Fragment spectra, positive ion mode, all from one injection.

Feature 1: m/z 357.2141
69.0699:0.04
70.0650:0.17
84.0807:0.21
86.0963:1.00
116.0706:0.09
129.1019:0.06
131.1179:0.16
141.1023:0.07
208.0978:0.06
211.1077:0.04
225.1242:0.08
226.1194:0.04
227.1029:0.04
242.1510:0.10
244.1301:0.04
C16H29N4O5+; most likely C16H28N4O5 as [M+H]+. No structure assigned. Confidence 0.96. tR 2.2 min.
Possible structures for C16H28N4O5 [M+H]+ (probability): 0.29 Ile-Gln-Pro, CCC(C)C(N)C(=O)NC(CCC(N)=O)C(=O)N1CCCC1C(=O)O; 0.06 Leu-Gln-Pro, CC(C)CC(N)C(=O)NC(CCC(N)=O)C(=O)N1CCCC1C(=O)O; 0.65 other
Fragment ions: m/z 69.0699 C5H9+; m/z 70.0650 C4H8N+; m/z 84.0807 C5H10N+; m/z 86.0963 C5H12N+; m/z 116.0706 C5H10NO2+; m/z 129.1019 C6H13N2O+; m/z 131.1179 C6H15N2O+; m/z 141.1023 C7H13N2O+; m/z 208.0978 C11H14NO3+; m/z 225.1242 C11H17N2O3+

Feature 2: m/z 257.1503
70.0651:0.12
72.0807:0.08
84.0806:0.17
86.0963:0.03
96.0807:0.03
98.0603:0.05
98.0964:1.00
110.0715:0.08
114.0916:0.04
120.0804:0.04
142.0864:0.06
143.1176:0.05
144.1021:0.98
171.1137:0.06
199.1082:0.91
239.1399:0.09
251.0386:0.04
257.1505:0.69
The ion is C12H21N2O4+. Class: Carboxylic acids and derivatives. Confidence 0.98. tR 1.9 min.
Fragment ions: m/z 70.0651 C4H8N+; m/z 72.0807 C4H10N+; m/z 84.0806 C5H10N+; m/z 98.0603 C5H8NO+; m/z 98.0964 C6H12N+; m/z 114.0916 C6H12NO+; m/z 120.0804 C8H10N+; m/z 142.0864 C7H12NO2+; m/z 143.1176 C7H15N2O+; m/z 144.1021 C7H14NO2+; m/z 171.1137 C8H15N2O2+; m/z 199.1082 C9H15N2O3+; m/z 239.1399 C12H19N2O3+; m/z 257.1505 C12H21N2O4+ (precursor)

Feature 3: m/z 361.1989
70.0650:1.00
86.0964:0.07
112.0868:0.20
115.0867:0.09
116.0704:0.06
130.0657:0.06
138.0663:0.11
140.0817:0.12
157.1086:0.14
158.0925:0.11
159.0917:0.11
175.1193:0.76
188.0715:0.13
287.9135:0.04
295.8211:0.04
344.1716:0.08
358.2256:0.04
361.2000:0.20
C17H25N6O3+; most likely C17H24N6O3 as [M+H]+. No structure assigned. Class: Carboxylic acids and derivatives. Confidence 0.95. tR 2.2 min.
Possible structures for C17H24N6O3 [M+H]+ (probability): 0.19 N=C(N)NCCCC(N)C(=O)NC(Cc1c[nH]c2ccccc12)C(=O)O; 0.81 other
Fragment ions: m/z 70.0650 C4H8N+; m/z 86.0964 C5H12N+; m/z 112.0868 C5H10N3+; m/z 115.0867 C5H11N2O+; m/z 116.0704 C5H10NO2+; m/z 130.0657 C9H8N+; m/z 138.0663 C6H8N3O+; m/z 140.0817 C6H10N3O+; m/z 157.1086 C6H13N4O+; m/z 158.0925 C6H12N3O2+; m/z 159.0917 C10H11N2+; m/z 175.1193 C6H15N4O2+; m/z 188.0715 C11H10NO2+; m/z 344.1716 C17H22N5O3+; m/z 361.2000 C17H25N6O3+ (precursor)

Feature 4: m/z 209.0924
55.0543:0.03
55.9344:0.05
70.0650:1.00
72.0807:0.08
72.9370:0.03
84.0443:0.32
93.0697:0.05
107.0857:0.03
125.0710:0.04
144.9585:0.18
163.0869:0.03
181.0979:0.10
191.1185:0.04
The ion is C10H13N2O3+. Confidence 0.98. tR 1.9 min.
Possible structures (probability): 0.24 1,7-diazatricyclo[7.3.0.03,7]dodecane-2,6,8-trione, O=C1C2CCC(=O)N2C(=O)C2CCCN12 as [M+H]+; 0.06 Cyclo(Pro-Glu), O=C(O)CCC1NC(=O)C2CCCN2C1=O as [M+H-H2O]+; 0.03 PyroGlu-Pro, O=C1CCC(C(=O)N2CCCC2C(=O)O)N1 as [M+H-H2O]+; 0.67 other
Fragment ions: m/z 70.0650 C4H8N+; m/z 72.0807 C4H10N+; m/z 84.0443 C4H6NO+; m/z 93.0697 C7H9+; m/z 181.0979 C9H13N2O2+

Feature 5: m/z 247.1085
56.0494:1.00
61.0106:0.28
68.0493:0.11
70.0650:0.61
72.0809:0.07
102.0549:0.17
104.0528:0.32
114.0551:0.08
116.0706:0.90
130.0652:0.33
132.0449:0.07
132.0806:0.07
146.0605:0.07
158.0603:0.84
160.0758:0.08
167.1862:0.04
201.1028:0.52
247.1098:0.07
The ion is C13H15N2O3+. Confidence 0.99. tR 2.1 min.
Fragment ions: m/z 56.0494 C3H6N+; m/z 68.0493 C4H6N+; m/z 70.0650 C4H8N+; m/z 72.0809 C4H10N+; m/z 102.0549 C4H8NO2+; m/z 114.0551 C5H8NO2+; m/z 116.0706 C5H10NO2+; m/z 130.0652 C9H8N+; m/z 132.0449 C8H6NO+; m/z 132.0806 C9H10N+; m/z 146.0605 C9H8NO+; m/z 158.0603 C10H8NO+; m/z 160.0758 C10H10NO+; m/z 201.1028 C12H13N2O+; m/z 247.1098 C13H15N2O3+ (precursor)

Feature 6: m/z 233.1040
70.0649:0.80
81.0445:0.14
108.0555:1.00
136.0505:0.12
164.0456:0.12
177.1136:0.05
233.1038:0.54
The ion is C11H13N4O2+. Class: Carboxylic acids and derivatives. Confidence 1.00. tR 1.8 min.
Fragment ions: m/z 70.0649 C4H8N+; m/z 81.0445 C4H5N2+; m/z 108.0555 C5H6N3+; m/z 136.0505 C6H6N3O+; m/z 164.0456 C7H6N3O2+; m/z 233.1038 C11H13N4O2+ (precursor)

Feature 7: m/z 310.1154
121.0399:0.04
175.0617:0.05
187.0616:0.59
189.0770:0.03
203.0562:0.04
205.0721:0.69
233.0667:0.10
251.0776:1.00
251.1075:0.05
C12H16N5O5+; most likely C12H15N5O5 as [M+H]+. No structure assigned. Confidence 0.81. tR 1.9 min.
Fragment ions: m/z 121.0399 C6H5N2O+; m/z 175.0617 C8H7N4O+; m/z 187.0616 C9H7N4O+; m/z 203.0562 C9H7N4O2+; m/z 205.0721 C9H9N4O2+; m/z 233.0667 C10H9N4O3+; m/z 251.0776 C10H11N4O4+

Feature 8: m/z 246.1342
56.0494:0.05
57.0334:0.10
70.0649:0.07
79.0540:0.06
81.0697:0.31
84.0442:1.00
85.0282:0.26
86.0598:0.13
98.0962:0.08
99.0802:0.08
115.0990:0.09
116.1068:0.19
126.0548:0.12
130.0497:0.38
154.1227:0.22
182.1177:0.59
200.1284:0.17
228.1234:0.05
C11H20NO5+; most likely C11H19NO5 as [M+H]+. No structure assigned. Class: Carboxylic acids and derivatives. Confidence 0.99. tR 1.9 min.
Fragment ions: m/z 56.0494 C3H6N+; m/z 57.0334 C3H5O+; m/z 70.0649 C4H8N+; m/z 79.0540 C6H7+; m/z 81.0697 C6H9+; m/z 84.0442 C4H6NO+; m/z 85.0282 C4H5O2+; m/z 86.0598 C4H8NO+; m/z 98.0962 C6H12N+; m/z 99.0802 C6H11O+; m/z 116.1068 C6H14NO+; m/z 126.0548 C6H8NO2+; m/z 130.0497 C5H8NO3+; m/z 154.1227 C9H16NO+; m/z 182.1177 C10H16NO2+; m/z 200.1284 C10H18NO3+; m/z 228.1234 C11H18NO4+

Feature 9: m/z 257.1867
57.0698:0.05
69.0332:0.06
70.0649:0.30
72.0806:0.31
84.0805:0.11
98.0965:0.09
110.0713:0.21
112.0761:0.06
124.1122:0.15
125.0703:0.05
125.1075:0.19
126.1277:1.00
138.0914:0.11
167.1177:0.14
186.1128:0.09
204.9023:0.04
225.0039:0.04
C13H25N2O3+; most likely C13H24N2O3 as [M+H]+. No structure assigned. Confidence 0.81. tR 1.8 min.
Fragment ions: m/z 57.0698 C4H9+; m/z 69.0332 C4H5O+; m/z 70.0649 C4H8N+; m/z 72.0806 C4H10N+; m/z 84.0805 C5H10N+; m/z 98.0965 C6H12N+; m/z 124.1122 C8H14N+; m/z 125.0703 C6H9N2O+; m/z 125.1075 C7H13N2+; m/z 126.1277 C8H16N+; m/z 138.0914 C8H12NO+; m/z 167.1177 C9H15N2O+; m/z 186.1128 C9H16NO3+

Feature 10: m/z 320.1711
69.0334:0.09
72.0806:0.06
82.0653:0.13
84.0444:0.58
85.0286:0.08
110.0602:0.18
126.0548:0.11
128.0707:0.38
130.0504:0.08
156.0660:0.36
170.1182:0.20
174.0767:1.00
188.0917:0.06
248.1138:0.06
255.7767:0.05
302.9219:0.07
Best ion formula, uncertain: C14H26NO7+. Class: Carboxylic acids and derivatives. Confidence 0.81. tR 1.9 min.
Fragment ions: m/z 69.0334 C4H5O+; m/z 72.0806 C4H10N+; m/z 82.0653 C5H8N+; m/z 84.0444 C4H6NO+; m/z 85.0286 C4H5O2+; m/z 110.0602 C6H8NO+; m/z 126.0548 C6H8NO2+; m/z 128.0707 C6H10NO2+; m/z 130.0504 C5H8NO3+; m/z 156.0660 C7H10NO3+; m/z 170.1182 C9H16NO2+; m/z 174.0767 C7H12NO4+; m/z 188.0917 C8H14NO4+; m/z 248.1138 C10H18NO6+

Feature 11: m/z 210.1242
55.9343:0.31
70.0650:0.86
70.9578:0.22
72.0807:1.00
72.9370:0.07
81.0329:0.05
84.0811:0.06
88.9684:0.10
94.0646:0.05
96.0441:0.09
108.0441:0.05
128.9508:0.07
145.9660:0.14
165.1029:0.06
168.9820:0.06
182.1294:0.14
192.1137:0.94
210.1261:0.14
C10H16N3O2+; most likely C10H15N3O2 as [M+H]+. No structure assigned. Confidence 0.72. tR 2.1 min.
Fragment ions: m/z 70.0650 C4H8N+; m/z 72.0807 C4H10N+; m/z 81.0329 C5H5O+; m/z 84.0811 C5H10N+; m/z 94.0646 C6H8N+; m/z 96.0441 C5H6NO+; m/z 108.0441 C6H6NO+; m/z 165.1029 C9H13N2O+; m/z 182.1294 C9H16N3O+; m/z 192.1137 C10H14N3O+; m/z 210.1261 C10H16N3O2+ (precursor)

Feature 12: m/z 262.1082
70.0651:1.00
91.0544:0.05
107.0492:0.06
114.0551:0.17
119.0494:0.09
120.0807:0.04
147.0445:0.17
The ion is C14H16NO4+. Class: Carboxylic acids and derivatives. Confidence 1.00. tR 1.9 min.
Fragment ions: m/z 70.0651 C4H8N+; m/z 91.0544 C7H7+; m/z 107.0492 C7H7O+; m/z 114.0551 C5H8NO2+; m/z 119.0494 C8H7O+; m/z 147.0445 C9H7O2+

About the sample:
Organism: Burkholderia
Mass spectrometer: Orbitrap ID-X
Study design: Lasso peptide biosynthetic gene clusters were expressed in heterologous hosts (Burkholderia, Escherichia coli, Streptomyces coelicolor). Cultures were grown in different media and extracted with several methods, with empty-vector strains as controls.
Extract: butanol
Method: Orbitrap ID-X LC-MS/MS
Medium: M20
Study: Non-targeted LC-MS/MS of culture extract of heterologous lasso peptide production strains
